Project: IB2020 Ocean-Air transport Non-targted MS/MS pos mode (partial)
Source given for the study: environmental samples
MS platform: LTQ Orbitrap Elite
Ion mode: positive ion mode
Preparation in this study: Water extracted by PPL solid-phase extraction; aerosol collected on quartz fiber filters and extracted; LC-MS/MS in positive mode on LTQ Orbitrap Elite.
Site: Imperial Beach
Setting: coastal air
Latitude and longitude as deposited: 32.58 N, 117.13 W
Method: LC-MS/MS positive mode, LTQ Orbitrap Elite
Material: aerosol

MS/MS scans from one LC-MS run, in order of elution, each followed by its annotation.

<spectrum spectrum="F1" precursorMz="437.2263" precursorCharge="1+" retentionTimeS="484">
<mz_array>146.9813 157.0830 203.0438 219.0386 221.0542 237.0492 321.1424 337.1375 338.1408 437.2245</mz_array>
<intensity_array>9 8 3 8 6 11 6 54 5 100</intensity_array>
<assignment>"C2H5NaO4P+" "C6H14NaO3+" "C6H13NaO4P+" "C6H13NaO5P+" "C6H15NaO5P+" "C6H15NaO6P+" "C12H27NaO6P+" "C12H27NaO7P+" "" "C18H39NaO8P+ precursor"</assignment>
</spectrum>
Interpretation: C18H39NaO8P+; most likely C18H39O8P as [M+Na]+. No structure assigned. Likely class: Organic phosphoric acids and derivatives. (p = 0.97).
Chance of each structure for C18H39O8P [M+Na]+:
- 0.36 bis(2-butoxyethyl) 2-(4-hydroxybutoxy)ethyl phosphate, CCCCOCCOP(=O)(OCCOCCCC)OCCOCCCCO
- 0.25 bis(2-butoxyethyl) 2-(3-hydroxybutoxy)ethyl phosphate, CCCCOCCOP(=O)(OCCOCCCC)OCCOCCC(C)O
- 0.04 bis(2-butoxyethyl) 2-(2-hydroxybutoxy)ethyl phosphate, CCCCOCCOP(=O)(OCCOCCCC)OCCOCC(O)CC (in silico)
- 0.35 something else

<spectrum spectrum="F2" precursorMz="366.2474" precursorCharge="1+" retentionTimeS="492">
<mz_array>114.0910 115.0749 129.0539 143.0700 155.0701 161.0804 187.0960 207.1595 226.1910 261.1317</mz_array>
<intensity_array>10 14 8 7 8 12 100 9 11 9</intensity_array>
<assignment>"" "C6H11O2+" "C6H9O3+" "C7H11O3+" "C8H11O3+" "C7H13O4+" "C9H15O4+" "" "" ""</assignment>
</spectrum>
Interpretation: C17H36NO7+; most likely C17H32O7 as [M+NH4]+. No structure assigned. (p = 0.95).
Chance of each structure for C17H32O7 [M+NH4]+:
- 0.15 CCCCOCCOCCOCCOC(=O)CCCCC(=O)OC (in silico)
- 0.85 something else

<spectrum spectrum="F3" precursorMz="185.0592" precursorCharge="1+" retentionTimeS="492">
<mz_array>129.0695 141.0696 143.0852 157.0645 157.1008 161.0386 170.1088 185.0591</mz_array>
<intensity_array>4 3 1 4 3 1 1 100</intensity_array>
<assignment>"C10H9+ (C2O2 lost)" "C11H9+ (CO2 lost)" "" "C11H9O+ (CO lost)" "" "" "" "C12H9O2+ precursor"</assignment>
</spectrum>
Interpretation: The ion is C12H9O2+. (p = 1.00)

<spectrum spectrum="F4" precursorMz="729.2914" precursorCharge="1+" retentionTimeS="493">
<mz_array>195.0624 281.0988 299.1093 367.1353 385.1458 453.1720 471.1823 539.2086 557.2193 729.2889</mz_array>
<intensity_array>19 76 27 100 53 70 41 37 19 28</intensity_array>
<assignment>"C8H12NaO4+" "C12H18NaO6+" "C12H20NaO7+" "C16H24NaO8+" "C16H26NaO9+" "C20H30NaO10+" "C20H32NaO11+" "C24H36NaO12+" "" "C32H50NaO17+ precursor"</assignment>
</spectrum>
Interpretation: C32H50NaO17+; most likely C32H50O17 as [M+Na]+. No structure assigned. Likely class: Carboxylic acids and derivatives. (p = 1.00).
Chance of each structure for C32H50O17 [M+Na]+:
- 0.23 CC(O)CC(=O)OC(C)CC(=O)OC(C)CC(=O)OC(C)CC(=O)OC(C)CC(=O)OC(C)CC(=O)OC(C)CC(=O)OC(C)CC(=O)O (in silico)
- 0.77 something else

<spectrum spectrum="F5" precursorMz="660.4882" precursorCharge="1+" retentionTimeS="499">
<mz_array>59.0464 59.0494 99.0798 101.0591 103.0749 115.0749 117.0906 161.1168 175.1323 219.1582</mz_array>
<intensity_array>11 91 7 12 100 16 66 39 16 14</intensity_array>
<assignment>"" "C3H7O+" "C6H11O+" "C5H9O2+" "C5H11O2+" "C6H11O2+" "C6H13O2+" "C8H17O3+" "C9H19O3+" "C11H23O4+"</assignment>
</spectrum>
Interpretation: C32H70NO12+; most likely C32H66O12 as [M+NH4]+. No structure assigned. (p = 0.96).
Chance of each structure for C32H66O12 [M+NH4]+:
- 0.07 CCOCC(O)COC(C)COC(C)COC(C)COC(C)COC(C)COC(C)COC(C)COC(C)COC(C)CO
- 0.06 CC(CO)OCC(C)OCC(C)OCC(C)OCC(C)OCC(C)OCC(C)OCC(C)OCC(C)OCC(C)OCCO (in silico)
- 0.87 something else

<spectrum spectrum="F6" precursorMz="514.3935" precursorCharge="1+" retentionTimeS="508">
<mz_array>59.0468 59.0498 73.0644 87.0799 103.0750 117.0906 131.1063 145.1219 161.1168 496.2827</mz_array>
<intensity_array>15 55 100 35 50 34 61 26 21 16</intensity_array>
<assignment>"" "C3H7O+" "C4H9O+" "C5H11O+" "C5H11O2+" "C6H13O2+" "C7H15O2+" "C8H17O2+" "C8H17O3+" ""</assignment>
</spectrum>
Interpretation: C25H56NO9+; most likely C25H52O9 as [M+NH4]+. No structure assigned. Likely class: Organooxygen compounds. (p = 0.92)

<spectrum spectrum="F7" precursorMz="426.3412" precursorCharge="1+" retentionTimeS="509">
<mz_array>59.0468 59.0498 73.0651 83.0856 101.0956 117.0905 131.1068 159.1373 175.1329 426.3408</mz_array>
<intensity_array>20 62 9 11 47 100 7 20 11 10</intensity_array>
<assignment>"" "C3H7O+" "C4H9O+" "C6H11+" "C6H13O+" "C6H13O2+" "C7H15O2+" "C9H19O2+" "C9H19O3+" "C21H48NO7+ precursor"</assignment>
</spectrum>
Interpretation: C21H48NO7+; most likely C21H44O7 as [M+NH4]+. No structure assigned. Likely class: Organooxygen compounds. (p = 0.95).
Chance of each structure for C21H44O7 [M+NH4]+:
- 0.12 CC(O)COC(C)COC(C)COC(C)COC(C)COC(C)COC(C)C (in silico)
- 0.09 CC(C)OC(C)COC(C)COC(C)COC(C)COC(C)COC(C)CO
- 0.79 something else

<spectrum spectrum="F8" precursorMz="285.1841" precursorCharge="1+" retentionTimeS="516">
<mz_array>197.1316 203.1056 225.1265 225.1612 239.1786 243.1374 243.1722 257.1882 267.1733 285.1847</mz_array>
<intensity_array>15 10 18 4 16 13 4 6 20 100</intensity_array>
<assignment>"C15H17+ (C4H8O2 lost)" "C13H15O2+ (C6H10 lost)" "C16H17O+ (C3H8O lost)" "" "C18H23+ (CH2O2 lost)" "C16H19O2+ (C3H6 lost)" "" "C18H25O+ (CO lost)" "C19H23O+ (H2O lost)" "C19H25O2+ precursor"</assignment>
</spectrum>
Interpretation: The ion is C19H25O2+. (p = 1.00)

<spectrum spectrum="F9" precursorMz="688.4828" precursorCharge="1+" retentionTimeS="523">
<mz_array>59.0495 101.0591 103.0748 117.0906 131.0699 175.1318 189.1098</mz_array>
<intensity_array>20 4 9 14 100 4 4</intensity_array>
<assignment>"C3H7O+" "" "C5H11O2+" "C6H13O2+" "C6H11O3+" "" ""</assignment>
</spectrum>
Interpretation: C33H70NO13+; most likely C33H66O13 as [M+NH4]+. No structure assigned. Likely class: Organooxygen compounds. (p = 0.93).
Chance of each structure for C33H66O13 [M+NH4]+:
- 0.10 CC(O)COC(C)COC(C)COC(C)COC(C)COC(C)COC(C)COC(C)COC(C)COC(C)COC(C)C(=O)O (in silico)
- 0.08 CC(O)COC(C)COC(C)COC(C)COC(C)COC(C)COC(C)COC(C)COC(C)COC(C)COCCC(=O)O
- 0.82 something else

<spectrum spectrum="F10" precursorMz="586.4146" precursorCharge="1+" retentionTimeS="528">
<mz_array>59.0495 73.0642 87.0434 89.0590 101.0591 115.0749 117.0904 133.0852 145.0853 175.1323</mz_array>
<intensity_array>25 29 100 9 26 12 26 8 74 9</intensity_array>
<assignment>"C3H7O+" "C4H9O+" "C4H7O2+" "C4H9O2+" "C5H9O2+" "C6H11O2+" "C6H13O2+" "C6H13O3+" "C7H13O3+" "C9H19O3+"</assignment>
</spectrum>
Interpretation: C28H60NO11+; most likely C28H56O11 as [M+NH4]+. No structure assigned. (p = 0.90)

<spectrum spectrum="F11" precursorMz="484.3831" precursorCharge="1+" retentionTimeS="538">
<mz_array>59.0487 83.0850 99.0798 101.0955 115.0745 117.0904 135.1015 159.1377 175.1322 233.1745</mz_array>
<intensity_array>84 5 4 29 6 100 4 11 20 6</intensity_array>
<assignment>"C3H7O+" "C6H11+" "C6H11O+" "C6H13O+" "C6H11O2+" "C6H13O2+" "" "C9H19O2+" "C9H19O3+" "C12H25O4+"</assignment>
</spectrum>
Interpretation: C24H54NO8+; most likely C24H50O8 as [M+NH4]+. No structure assigned. Likely class: Organooxygen compounds. (p = 0.96).
Chance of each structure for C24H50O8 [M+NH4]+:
- 0.33 CCCOC(C)COC(C)COC(C)COC(C)COC(C)COC(C)COC(C)CO
- 0.13 CC(O)COC(C)COC(C)COC(C)COC(C)COC(C)COC(C)COC(C)C (in silico)
- 0.54 something else

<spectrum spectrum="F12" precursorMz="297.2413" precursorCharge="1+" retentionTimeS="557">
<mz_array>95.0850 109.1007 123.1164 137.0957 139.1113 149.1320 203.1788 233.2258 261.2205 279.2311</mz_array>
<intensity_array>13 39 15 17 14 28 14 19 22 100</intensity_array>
<assignment>"C7H11+" "C8H13+" "C9H15+" "C9H13O+" "C9H15O+" "C11H17+" "C15H23+ (C3H10O3 lost)" "C17H29+ (CH2O2 + H2O lost)" "C18H29O+ (2 H2O lost)" "C18H31O2+ (H2O lost)"</assignment>
</spectrum>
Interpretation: C18H33O3+; most likely C18H32O3 as [M+H]+. No structure assigned. (p = 0.76)

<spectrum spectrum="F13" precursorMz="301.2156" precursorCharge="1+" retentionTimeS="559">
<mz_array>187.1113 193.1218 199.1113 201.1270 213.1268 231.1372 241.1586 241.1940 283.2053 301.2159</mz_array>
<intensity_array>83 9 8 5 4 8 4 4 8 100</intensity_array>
<assignment>"C13H15O+" "C12H17O2+" "C14H15O+" "C14H17O+" "C15H17O+ (C5H12O lost)" "C15H19O2+ (C5H10 lost)" "C17H21O+ (C3H8O lost)" "C18H25+ (C2H4O2 lost)" "C20H27O+ (H2O lost)" "C20H29O2+ precursor"</assignment>
</spectrum>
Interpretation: The ion is C20H29O2+. (p = 1.00)

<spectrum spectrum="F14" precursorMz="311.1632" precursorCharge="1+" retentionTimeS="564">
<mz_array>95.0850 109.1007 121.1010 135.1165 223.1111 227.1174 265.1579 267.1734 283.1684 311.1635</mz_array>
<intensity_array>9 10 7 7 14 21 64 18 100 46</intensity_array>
<assignment>"C7H11+" "C8H13+" "C9H13+" "C10H15+" "C16H15O+ (C4H8O2 lost)" "" "C19H21O+ (CH2O2 lost)" "C19H23O+ (CO2 lost)" "C19H23O2+ (CO lost)" "C20H23O3+ precursor"</assignment>
</spectrum>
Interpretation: The ion is C20H23O3+. (p = 1.00)

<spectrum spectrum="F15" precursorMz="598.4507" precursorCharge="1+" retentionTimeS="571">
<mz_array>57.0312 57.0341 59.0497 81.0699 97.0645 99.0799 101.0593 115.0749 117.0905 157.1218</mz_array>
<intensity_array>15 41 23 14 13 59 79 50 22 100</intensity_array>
<assignment>"" "C3H5O+" "C3H7O+" "C6H9+" "C6H9O+" "C6H11O+" "C5H9O2+" "C6H11O2+" "C6H13O2+" "C9H17O2+"</assignment>
</spectrum>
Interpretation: C30H64NO10+; most likely C30H60O10 as [M+NH4]+. No structure assigned. (p = 0.90).
Chance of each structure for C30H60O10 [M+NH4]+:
- 0.09 C=CCOC(C)COC(C)COC(C)COC(C)COC(C)COC(C)COC(C)COC(C)COC(C)CO (in silico)
- 0.08 C=CCOCC(C)OCC(C)OCC(C)OCC(C)OCC(C)OCC(C)OCC(C)OCC(C)OCC(C)O (in silico)
- 0.83 something else

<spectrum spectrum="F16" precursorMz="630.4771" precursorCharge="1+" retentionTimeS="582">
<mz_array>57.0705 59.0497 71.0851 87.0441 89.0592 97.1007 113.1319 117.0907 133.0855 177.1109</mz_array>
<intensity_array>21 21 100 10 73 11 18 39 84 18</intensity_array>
<assignment>"C4H9+" "C3H7O+" "C5H11+" "C4H7O2+" "C4H9O2+" "C7H13+" "C8H17+" "C6H13O2+" "C6H13O3+" "C8H17O4+"</assignment>
</spectrum>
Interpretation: C31H68NO11+; most likely C31H64O11 as [M+NH4]+. No structure assigned. Likely class: Organooxygen compounds. (p = 0.94).
Chance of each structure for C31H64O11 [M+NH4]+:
- 0.15 CCCCCCCCOCC(C)OCC(C)OCC(C)OCCOCCOCCOCCOCCOCCOCCO (in silico)
- 0.03 CCCCCCCCCCCOCCOCCOCCOCCOCCOCCOCCOCCOCCOCCO
- 0.82 something else

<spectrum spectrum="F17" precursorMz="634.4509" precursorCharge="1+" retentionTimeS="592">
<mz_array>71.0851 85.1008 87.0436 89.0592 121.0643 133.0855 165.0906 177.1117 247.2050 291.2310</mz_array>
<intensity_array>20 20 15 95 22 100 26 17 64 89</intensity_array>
<assignment>"C5H11+" "C6H13+" "C4H7O2+" "C4H9O2+" "C8H9O+" "C6H13O3+" "C10H13O2+" "C8H17O4+" "C17H27O+" "C19H31O2+"</assignment>
</spectrum>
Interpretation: The ion is C33H64NO10+. (p = 1.00)

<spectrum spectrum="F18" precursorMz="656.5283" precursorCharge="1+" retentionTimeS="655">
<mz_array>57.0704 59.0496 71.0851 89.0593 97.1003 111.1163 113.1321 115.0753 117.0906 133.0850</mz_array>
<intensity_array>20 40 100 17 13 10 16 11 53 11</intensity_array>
<assignment>"C4H9+" "C3H7O+" "C5H11+" "" "C7H13+" "C8H15+" "C8H17+" "C6H11O2+" "C6H13O2+" ""</assignment>
</spectrum>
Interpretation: C34H74NO10+; most likely C34H70O10 as [M+NH4]+. No structure assigned. Likely class: Organooxygen compounds. (p = 0.95)

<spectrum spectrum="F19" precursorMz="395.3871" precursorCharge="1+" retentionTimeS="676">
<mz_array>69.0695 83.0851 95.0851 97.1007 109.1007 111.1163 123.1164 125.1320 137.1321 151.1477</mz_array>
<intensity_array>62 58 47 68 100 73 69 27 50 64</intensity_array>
<assignment>"C5H9+" "C6H11+" "C7H11+" "C7H13+" "C8H13+" "C8H15+" "C9H15+" "C9H17+" "C10H17+" "C11H19+"</assignment>
</spectrum>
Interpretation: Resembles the [M+H]+ spectrum of FA 22:1 (m/z 339.3258); the precursor differs by +C4H8. That gives C26H50O2 ([M+H]+). Suggests C4H8 more (longer chain). The scaffold is a hypothesis.

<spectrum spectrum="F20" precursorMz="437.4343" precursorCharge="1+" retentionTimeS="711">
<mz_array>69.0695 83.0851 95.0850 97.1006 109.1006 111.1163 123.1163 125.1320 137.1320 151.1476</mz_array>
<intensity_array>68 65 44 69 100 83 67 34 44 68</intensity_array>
<assignment>"C5H9+" "C6H11+" "C7H11+" "C7H13+" "C8H13+" "C8H15+" "C9H15+" "C9H17+" "C10H17+" "C11H19+"</assignment>
</spectrum>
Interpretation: The ion is C29H57O2+. (p = 0.96)

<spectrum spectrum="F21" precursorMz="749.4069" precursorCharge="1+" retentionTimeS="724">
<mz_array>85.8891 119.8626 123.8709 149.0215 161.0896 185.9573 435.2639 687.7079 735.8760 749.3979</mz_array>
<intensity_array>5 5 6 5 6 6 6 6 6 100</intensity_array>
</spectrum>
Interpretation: Unassigned.

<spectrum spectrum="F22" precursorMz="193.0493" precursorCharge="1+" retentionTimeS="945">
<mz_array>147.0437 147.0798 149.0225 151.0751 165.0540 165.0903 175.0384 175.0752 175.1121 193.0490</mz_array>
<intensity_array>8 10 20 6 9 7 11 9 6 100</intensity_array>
<assignment>"C9H7O2+ (CH2O2 lost)" "" "C8H5O3+ (C2H4O lost)" "" "C9H9O3+ (CO lost)" "" "C10H7O3+ (H2O lost)" "" "" "C10H9O4+ precursor"</assignment>
</spectrum>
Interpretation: The ion is C10H9O4+. (p = 0.93)

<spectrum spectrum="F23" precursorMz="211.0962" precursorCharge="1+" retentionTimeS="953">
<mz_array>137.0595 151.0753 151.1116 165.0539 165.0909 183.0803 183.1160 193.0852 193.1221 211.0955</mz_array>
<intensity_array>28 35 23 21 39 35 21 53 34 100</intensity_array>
<assignment>"C8H9O2+ (C3H6O2 lost)" "C9H11O2+ (C2H4O2 lost)" "" "C9H9O3+ (C2H6O lost)" "C10H13O2+ (CH2O2 lost)" "" "" "C11H13O3+ (H2O lost)" "" "C11H15O4+ precursor"</assignment>
</spectrum>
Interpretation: C11H15O4+; most likely C11H14O4 as [M+H]+. No structure assigned. (p = 0.96).
Chance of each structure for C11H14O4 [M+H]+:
- 0.07 Sinapyl alcohol, COc1cc(C=CCO)cc(OC)c1O
- 0.04 COc1ccc(CCC(=O)O)cc1OC
- 0.89 something else

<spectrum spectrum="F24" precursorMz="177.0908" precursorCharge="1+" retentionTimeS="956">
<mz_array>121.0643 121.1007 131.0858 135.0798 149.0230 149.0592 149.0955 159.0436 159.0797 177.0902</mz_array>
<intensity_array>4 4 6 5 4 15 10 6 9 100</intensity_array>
<assignment>"C8H9O+ (C3H4O lost)" "C9H13+ (C2O2 lost)" "C10H11+ (CH2O2 lost)" "C9H11O+ (C2H2O lost)" "" "C9H9O2+ (C2H4 lost)" "C10H13O+ (CO lost)" "" "C11H11O+ (H2O lost)" "C11H13O2+ precursor"</assignment>
</spectrum>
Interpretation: The ion is C11H13O2+. (p = 0.99)

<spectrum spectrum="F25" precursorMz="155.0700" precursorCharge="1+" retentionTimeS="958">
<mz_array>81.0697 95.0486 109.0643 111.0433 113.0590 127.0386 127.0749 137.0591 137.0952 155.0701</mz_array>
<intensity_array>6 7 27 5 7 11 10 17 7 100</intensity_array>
<assignment>"C6H9+ (C2H2O3 lost)" "C6H7O+ (C2H4O2 lost)" "C7H9O+ (CH2O2 lost)" "C6H7O2+ (C2H4O lost)" "C6H9O2+ (C2H2O lost)" "" "C7H11O2+ (CO lost)" "C8H9O2+ (H2O lost)" "" "C8H11O3+ precursor"</assignment>
</spectrum>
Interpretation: Level 3: related to the [M+H-H2O]+ ion of 3,4-dihydroxyphenylglycol, OCC(O)c1ccc(O)c(O)c1, with +H2 (+2.0157 Da). Ion formula C8H11O3+. The scaffold is a hypothesis.
